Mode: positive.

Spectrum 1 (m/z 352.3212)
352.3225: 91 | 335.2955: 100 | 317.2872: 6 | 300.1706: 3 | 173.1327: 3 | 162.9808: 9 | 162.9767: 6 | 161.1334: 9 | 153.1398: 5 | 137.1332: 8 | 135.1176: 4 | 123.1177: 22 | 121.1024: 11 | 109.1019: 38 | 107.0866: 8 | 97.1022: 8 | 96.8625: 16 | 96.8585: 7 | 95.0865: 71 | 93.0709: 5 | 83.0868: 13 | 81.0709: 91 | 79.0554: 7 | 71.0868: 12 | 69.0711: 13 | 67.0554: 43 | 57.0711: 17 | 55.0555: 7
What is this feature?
C22H42NO2+; most likely C22H38O2 as [M+NH4]+. No structure assigned. Likely class: Fatty Acyls. Confidence 0.90.
Fragment ions: 57.0711: C4H9+; 67.0554: C5H7+; 69.0711: C5H9+; 71.0868: C5H11+; 79.0554: C6H7+; 81.0709: C6H9+; 83.0868: C6H11+; 93.0709: C7H9+; 95.0865: C7H11+; 97.1022: C7H13+; 107.0866: C8H11+; 109.1019: C8H13+; 121.1024: C9H13+; 123.1177: C9H15+; 135.1176: C10H15+; 137.1332: C10H17+; 161.1334: C12H17+; 335.2955: C22H39O2+; 352.3225: precursor

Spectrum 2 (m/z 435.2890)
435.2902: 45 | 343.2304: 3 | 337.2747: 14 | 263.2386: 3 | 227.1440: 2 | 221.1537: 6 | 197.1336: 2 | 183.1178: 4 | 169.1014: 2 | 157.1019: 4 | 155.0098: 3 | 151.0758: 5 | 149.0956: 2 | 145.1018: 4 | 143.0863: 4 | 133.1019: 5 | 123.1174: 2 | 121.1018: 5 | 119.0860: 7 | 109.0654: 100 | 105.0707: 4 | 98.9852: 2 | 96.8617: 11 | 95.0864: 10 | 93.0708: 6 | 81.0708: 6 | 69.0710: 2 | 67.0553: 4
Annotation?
Ion formula C29H39O3+; adduct and structure open. Confidence 0.98.
Fragment ions: 81.0708: C6H9+; 93.0708: C7H9+; 95.0864: C7H11+; 105.0707: C8H9+; 109.0654: C7H9O+; 119.0860: C9H11+; 121.1018: C9H13+; 133.1019: C10H13+; 151.0758: C9H11O2+; 157.1019: C12H13+; 183.1178: C14H15+; 435.2902: precursor

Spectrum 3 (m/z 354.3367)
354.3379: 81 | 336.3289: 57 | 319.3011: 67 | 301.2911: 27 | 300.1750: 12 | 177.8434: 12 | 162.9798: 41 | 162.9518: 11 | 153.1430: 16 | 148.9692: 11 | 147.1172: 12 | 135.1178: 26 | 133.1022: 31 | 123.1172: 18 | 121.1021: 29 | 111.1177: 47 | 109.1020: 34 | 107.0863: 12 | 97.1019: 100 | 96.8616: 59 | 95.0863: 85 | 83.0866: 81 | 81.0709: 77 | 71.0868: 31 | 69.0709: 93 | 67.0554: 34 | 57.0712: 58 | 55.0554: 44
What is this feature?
Ion formula C22H44NO2+; adduct and structure open. Confidence 1.00.
Fragment ions: 55.0554: C4H7+; 57.0712: C4H9+; 67.0554: C5H7+; 69.0709: C5H9+; 71.0868: C5H11+; 81.0709: C6H9+; 83.0866: C6H11+; 95.0863: C7H11+; 97.1019: C7H13+; 107.0863: C8H11+; 109.1020: C8H13+; 111.1177: C8H15+; 121.1021: C9H13+; 123.1172: C9H15+; 133.1022: C10H13+; 135.1178: C10H15+; 147.1172: C11H15+; 301.2911: C22H37+; 319.3011: C22H39O+; 336.3289: C22H42NO+; 354.3379: precursor

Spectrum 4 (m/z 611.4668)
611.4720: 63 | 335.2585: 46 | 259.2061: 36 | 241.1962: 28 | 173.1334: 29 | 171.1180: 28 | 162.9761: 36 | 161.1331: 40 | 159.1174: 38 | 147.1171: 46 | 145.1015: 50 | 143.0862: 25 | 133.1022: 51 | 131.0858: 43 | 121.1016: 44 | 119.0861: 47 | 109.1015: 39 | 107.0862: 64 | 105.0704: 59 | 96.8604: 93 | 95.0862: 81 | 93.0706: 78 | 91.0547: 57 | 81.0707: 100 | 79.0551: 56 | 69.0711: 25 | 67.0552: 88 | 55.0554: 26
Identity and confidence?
Ion formula C39H63O5+; adduct and structure open. Confidence 0.99.
Fragment ions: 55.0554: C4H7+; 67.0552: C5H7+; 69.0711: C5H9+; 79.0551: C6H7+; 81.0707: C6H9+; 91.0547: C7H7+; 93.0706: C7H9+; 95.0862: C7H11+; 105.0704: C8H9+; 107.0862: C8H11+; 109.1015: C8H13+; 119.0861: C9H11+; 121.1016: C9H13+; 131.0858: C10H11+; 133.1022: C10H13+; 143.0862: C11H11+; 145.1015: C11H13+; 147.1171: C11H15+; 159.1174: C12H15+; 161.1331: C12H17+; 171.1180: C13H15+; 173.1334: C13H17+; 241.1962: C18H25+; 259.2061: C18H27O+; 335.2585: C21H35O3+; 611.4720: precursor

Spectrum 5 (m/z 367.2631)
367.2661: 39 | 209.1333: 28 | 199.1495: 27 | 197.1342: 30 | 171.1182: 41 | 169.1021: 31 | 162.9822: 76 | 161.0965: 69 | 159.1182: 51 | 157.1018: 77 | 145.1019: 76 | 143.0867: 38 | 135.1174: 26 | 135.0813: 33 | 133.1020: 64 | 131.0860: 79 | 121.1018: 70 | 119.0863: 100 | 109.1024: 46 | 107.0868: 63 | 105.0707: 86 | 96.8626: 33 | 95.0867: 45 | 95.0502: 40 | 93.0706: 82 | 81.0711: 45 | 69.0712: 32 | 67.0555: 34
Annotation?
Ion formula C25H35O2+; adduct and structure open. Likely class: Prenol lipids. Confidence 0.99.
Fragment ions: 67.0555: C5H7+; 69.0712: C5H9+; 81.0711: C6H9+; 93.0706: C7H9+; 95.0502: C6H7O+; 95.0867: C7H11+; 105.0707: C8H9+; 107.0868: C8H11+; 109.1024: C8H13+; 119.0863: C9H11+; 121.1018: C9H13+; 131.0860: C10H11+; 133.1020: C10H13+; 135.0813: C9H11O+; 135.1174: C10H15+; 143.0867: C11H11+; 145.1019: C11H13+; 157.1018: C12H13+; 159.1182: C12H15+; 161.0965: C11H13O+; 169.1021: C13H13+; 171.1182: C13H15+; 197.1342: C15H17+; 199.1495: C15H19+; 209.1333: C16H17+; 367.2661: precursor
Ranked candidates: CC(C=O)=CC=CC=C(C)C=CC=C(C)C=CC1C(C)=CC(O)CC1(C)C as [M+H]+ 19%; CC(C=O)=CC=CC=C(C)C=CC=C(C)C=CC1(O)C(C)(C)CCCC1(C)O as [M+H-H2O]+ 8%; not listed 73%

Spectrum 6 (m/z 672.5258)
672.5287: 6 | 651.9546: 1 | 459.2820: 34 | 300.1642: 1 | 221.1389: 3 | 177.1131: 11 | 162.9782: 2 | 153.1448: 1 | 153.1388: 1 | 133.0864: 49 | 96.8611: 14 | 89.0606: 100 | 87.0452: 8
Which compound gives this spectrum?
C34H74NO11+; most likely C34H70O11 as [M+NH4]+. No structure assigned. Likely class: Organooxygen compounds. Confidence 0.92.
Fragment ions: 87.0452: C4H7O2+; 89.0606: C4H9O2+; 133.0864: C6H13O3+; 177.1131: C8H17O4+; 459.2820: C20H43O11+; 672.5287: precursor
Ranked candidates for C34H70O11 [M+NH4]+: CCCCCCCCCCCCCCOCCOCCOCCOCCOCCOCCOCCOCCOCCOCCO 28%; CCCCCCCCCCCCC(C)OCCOCCOCCOCCOCCOCCOCCOCCOCCOCCO (in silico) 5%; not listed 67%

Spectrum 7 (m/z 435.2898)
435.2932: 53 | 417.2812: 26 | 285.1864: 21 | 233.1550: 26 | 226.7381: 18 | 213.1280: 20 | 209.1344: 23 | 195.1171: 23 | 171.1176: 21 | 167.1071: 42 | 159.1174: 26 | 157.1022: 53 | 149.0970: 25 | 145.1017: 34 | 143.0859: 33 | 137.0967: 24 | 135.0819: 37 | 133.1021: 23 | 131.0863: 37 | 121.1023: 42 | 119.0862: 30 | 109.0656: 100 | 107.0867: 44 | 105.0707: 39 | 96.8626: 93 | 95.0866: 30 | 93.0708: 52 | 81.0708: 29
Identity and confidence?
Ion formula C29H39O3+; adduct and structure open. Confidence 0.92.
Fragment ions: 81.0708: C6H9+; 93.0708: C7H9+; 95.0866: C7H11+; 105.0707: C8H9+; 107.0867: C8H11+; 109.0656: C7H9O+; 119.0862: C9H11+; 121.1023: C9H13+; 131.0863: C10H11+; 133.1021: C10H13+; 135.0819: C9H11O+; 137.0967: C9H13O+; 143.0859: C11H11+; 145.1017: C11H13+; 149.0970: C10H13O+; 157.1022: C12H13+; 159.1174: C12H15+; 167.1071: C10H15O2+; 171.1176: C13H15+; 195.1171: C15H15+; 209.1344: C16H17+; 213.1280: C15H17O+; 233.1550: C15H21O2+; 285.1864: C19H25O2+; 417.2812: C29H37O2+; 435.2932: precursor

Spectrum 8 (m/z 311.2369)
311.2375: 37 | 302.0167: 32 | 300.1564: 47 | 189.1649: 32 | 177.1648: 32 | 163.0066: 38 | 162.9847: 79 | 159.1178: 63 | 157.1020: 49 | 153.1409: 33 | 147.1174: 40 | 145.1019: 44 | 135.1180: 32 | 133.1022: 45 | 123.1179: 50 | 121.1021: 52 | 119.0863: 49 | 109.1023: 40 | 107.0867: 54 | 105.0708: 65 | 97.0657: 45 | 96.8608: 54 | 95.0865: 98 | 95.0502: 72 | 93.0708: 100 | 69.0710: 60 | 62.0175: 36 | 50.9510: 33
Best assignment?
Ion formula C22H31O+; adduct and structure open. Confidence 0.99.
Fragment ions: 69.0710: C5H9+; 93.0708: C7H9+; 95.0502: C6H7O+; 95.0865: C7H11+; 97.0657: C6H9O+; 105.0708: C8H9+; 107.0867: C8H11+; 109.1023: C8H13+; 119.0863: C9H11+; 121.1021: C9H13+; 123.1179: C9H15+; 133.1022: C10H13+; 135.1180: C10H15+; 145.1019: C11H13+; 147.1174: C11H15+; 157.1020: C12H13+; 159.1178: C12H15+; 177.1648: C13H21+; 189.1649: C14H21+; 311.2375: precursor
Ranked candidates: Desogestrel, C#CC1(O)CCC2C3CCC4=CCCCC4C3C(=C)CC21CC as [M+H]+ 7%; CC(C=CC=C(C)C1=CC2=C(C)CCCC2(C)CCC1)=CC=O as [M+H]+ 7%; CC(C=CC=C(C)C1=CC2=C(CCC1)CCCC2(C)C)=CC=O as [M+H]+ 6%; CC12Cc3cocc3CC1CCC1C2CCC2(C)C1CCC2(C)O as [M+H-H2O]+ 4%; not listed 76%
